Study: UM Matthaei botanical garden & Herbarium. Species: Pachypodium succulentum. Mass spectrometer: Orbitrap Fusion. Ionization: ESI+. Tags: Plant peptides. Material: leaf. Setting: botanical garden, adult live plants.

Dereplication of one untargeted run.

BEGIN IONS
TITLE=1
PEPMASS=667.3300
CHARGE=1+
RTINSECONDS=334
667.3295 100 C32H52NaO13+ precursor
489.2823 71 C26H42NaO7+
201.0370 12 C6H10NaO6+
487.2663 11 C26H40NaO7+
311.2345 11 C20H32NaO+
309.2185 5 C20H30NaO+
203.0517 4
END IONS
Likely formula C32H52O13 ([M+Na]+, ion C32H52NaO13+). Confidence 0.99.

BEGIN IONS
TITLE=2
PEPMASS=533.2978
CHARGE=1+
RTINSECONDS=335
248.1279 100 C14H18NO3+
72.0814 97 C4H10N+
392.2175 60 C20H30N3O5+
253.1547 47 C13H21N2O3+
533.2976 37 C27H41N4O7+ precursor
114.0916 32 C6H12NO+
347.1963 26 C19H27N2O4+
211.1439 25 C11H19N2O2+
265.1548 25 C14H21N2O3+
281.1495 18 C14H21N2O4+
182.0811 17 C9H12NO3+
293.1489 15 C15H21N2O4+
364.2242 14 C19H30N3O4+
142.0863 14 C7H12NO2+
183.1492 10 C10H19N2O+
352.2228 10 C18H30N3O4+
231.1019 10 C14H15O3+
324.2275 10 C17H30N3O3+
202.1226 9 C13H16NO+
84.0813 9 C5H10N+
375.1902 8 C20H27N2O5+
166.1224 6 C10H16NO+
55.0551 6 C4H7+
275.1386 6 C15H19N2O3+
434.2282 6 C22H32N3O6+
194.1174 5 C11H16NO2+
319.1295 4 C16H19N2O5+
420.2108 4
301.1917 3
374.8113 3
419.9154 3
447.4761 3
257.0150 3
197.9977 3
102.0921 3
274.9266 3
END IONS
Likely formula C27H40N4O7 ([M+H]+, ion C27H41N4O7+). Confidence 0.97.

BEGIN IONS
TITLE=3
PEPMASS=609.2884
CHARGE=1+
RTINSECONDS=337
609.2875 100 C29H46NaO12+ precursor
591.2775 99 C29H44NaO11+
573.2665 38
345.2398 37 C20H34NaO3+
287.0375 34 C9H12NaO9+
547.2873 34 C28H44NaO9+
565.2975 28 C28H46NaO10+
327.2289 25 C20H32NaO2+
521.2358 24 C25H38NaO10+
343.2252 11 C20H32NaO3+
289.0527 11 C9H14NaO9+
529.2773 10 C28H42NaO8+
243.0486 8 C8H12NaO7+
361.2346 7 C20H34NaO4+
505.2774 5
477.2448 4 C24H38NaO8+
523.2866 4
487.2647 3
245.0630 2
309.2191 2
END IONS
Likely formula C29H46O12 ([M+Na]+, ion C29H46NaO12+). Likely class: Prenol lipids. Confidence 0.93.

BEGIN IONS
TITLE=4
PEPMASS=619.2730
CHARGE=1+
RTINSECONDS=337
619.2722 100 C30H44NaO12+ precursor
575.2825 19 C29H44NaO10+
601.2621 12 C30H42NaO11+
557.2708 6 C29H42NaO9+
533.2728 2 C27H42NaO9+
515.2593 1 C27H40NaO8+
371.2191 1 C21H32NaO4+
353.2076 1 C21H30NaO3+
559.2472 1
583.2523 1
262.9030 1
169.0180 1
END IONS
Likely formula C30H44O12 ([M+Na]+, ion C30H44NaO12+). Confidence 0.98.

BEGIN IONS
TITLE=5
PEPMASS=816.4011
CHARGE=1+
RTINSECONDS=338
113.0599 100 C6H9O2+
331.1901 78 C20H27O4+
97.0652 40 C6H9O+
145.0495 26 C6H9O4+
85.0289 17 C4H5O2+
95.0495 16 C6H7O+
69.0342 15 C4H5O+
115.0758 10
145.0859 10 C7H13O3+
275.1114 9 C12H19O7+
163.0598 9 C6H11O5+
475.2696 9
127.0394 7 C6H7O3+
325.1122 7 C12H21O10+
257.1014 7 C12H17O6+
239.0909 5 C12H15O5+
313.1793 4 C20H25O3+
209.0807 3
97.0292 3 C5H5O2+
69.0705 2
END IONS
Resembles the [M+NH4]+ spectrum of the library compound (COC1CC(OC2CCC3(C)C(=CCC4C3CCC3(C)C(C5=CC(=O)OC5)CCC43O)C2)OC(C)C1OC1OC(COC2OC(CO)C(O)C(O)C2O)C(O)C(O)C1O, m/z 858.4482); the precursor differs by -C3H6. That gives C39H58O17 ([M+NH4]+). The formula is firmer than the structure.

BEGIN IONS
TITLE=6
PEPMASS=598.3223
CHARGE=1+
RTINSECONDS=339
297.2212 100 C21H29O+
315.2316 43 C21H31O2+
105.0185 33 C3H5O4+
85.0290 30 C4H5O2+
127.0391 28 C6H7O3+
279.2105 24 C21H27+
159.1167 15 C12H15+
271.2057 14 C19H27O+
145.0497 13 C6H9O4+
231.0493 13 C9H11O7+
109.0285 9 C6H5O2+
253.1947 7 C19H25+
85.0653 7 C5H9O+
87.0079 7 C3H3O3+
333.2414 6 C21H33O3+
99.0445 5 C5H7O2+
215.1791 5 C16H23+
69.0342 5 C4H5O+
187.1480 4 C14H19+
215.1429 4 C15H19O+
223.1484 4 C17H19+
97.0287 4 C5H5O2+
151.1115 4 C10H15O+
255.1742 4 C18H23O+
249.0608 4 C9H13O8+
173.1324 4
189.0393 4
147.1166 3
101.0600 3
217.1955 3
197.1328 3
71.0497 3
81.0705 3
185.1320 3
107.0858 3
171.1160 3
END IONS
Likely formula C30H44O11 ([M+NH4]+, ion C30H48NO11+). Confidence 0.98.

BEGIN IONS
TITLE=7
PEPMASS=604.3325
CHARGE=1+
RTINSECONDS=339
285.2215 100 C20H29O+
109.1015 63 C8H13+
95.0860 61 C7H11+
123.1170 58 C9H15+
81.0705 56 C6H9+
303.2323 54 C20H31O2+
119.0857 43 C9H11+
105.0186 39 C3H5O4+
135.1168 38 C10H15+
121.1011 36 C9H13+
147.1166 30 C11H15+
85.0289 30 C4H5O2+
127.0391 26 C6H7O3+
107.0857 25 C8H11+
179.1070 25 C11H15O2+
159.1167 24 C12H15+
267.2105 23 C20H27+
133.1013 20 C10H13+
149.1326 20 C11H17+
93.0703 19 C7H9+
145.1009 19 C11H13+
257.2262 18 C19H29+
175.1477 18 C13H19+
145.0495 17 C6H9O4+
231.0507 17 C9H11O7+
161.1324 16 C12H17+
209.1535 16 C13H21O2+
163.1479 15 C12H19+
233.1896 15 C16H25O+
201.1636 14 C15H21+
211.1477 14 C16H19+
173.1327 14 C13H17+
163.1119 14 C11H15O+
83.0496 12 C5H7O+
165.1268 12 C11H17O+
177.1273 12 C12H17O+
END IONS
Likely formula C29H46O12 ([M+NH4]+, ion C29H50NO12+). Confidence 0.97.

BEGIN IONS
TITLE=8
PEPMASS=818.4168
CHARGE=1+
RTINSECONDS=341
113.0599 100 C6H9O2+
333.2056 49 C20H29O4+
97.0652 39 C6H9O+
145.0495 22 C6H9O4+
95.0495 17 C6H7O+
85.0289 14 C4H5O2+
69.0341 14 C4H5O+
145.0859 11 C7H13O3+
275.1121 10 C12H19O7+
163.0601 10 C6H11O5+
115.0755 10
325.1126 9 C12H21O10+
127.0389 8 C6H7O3+
257.1016 7 C12H17O6+
315.1948 6 C20H27O3+
239.0911 5 C12H15O5+
97.0288 3 C5H5O2+
69.0705 3
67.0549 2 C5H7+
297.1851 2 C20H25O2+
END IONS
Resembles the [M+NH4]+ spectrum of Echujin (COC1CC(OC2CCC3(C)C(CCC4C3CCC3(C)C(C5=CC(=O)OC5)CCC43O)C2)OC(C)C1OC1OC(COC2OC(CO)C(O)C(O)C2O)C(O)C(O)C1O, m/z 860.4638); the precursor differs by -C3H6. Likely C39H60O17, observed as [M+NH4]+. Treat the relationship as a lead only.
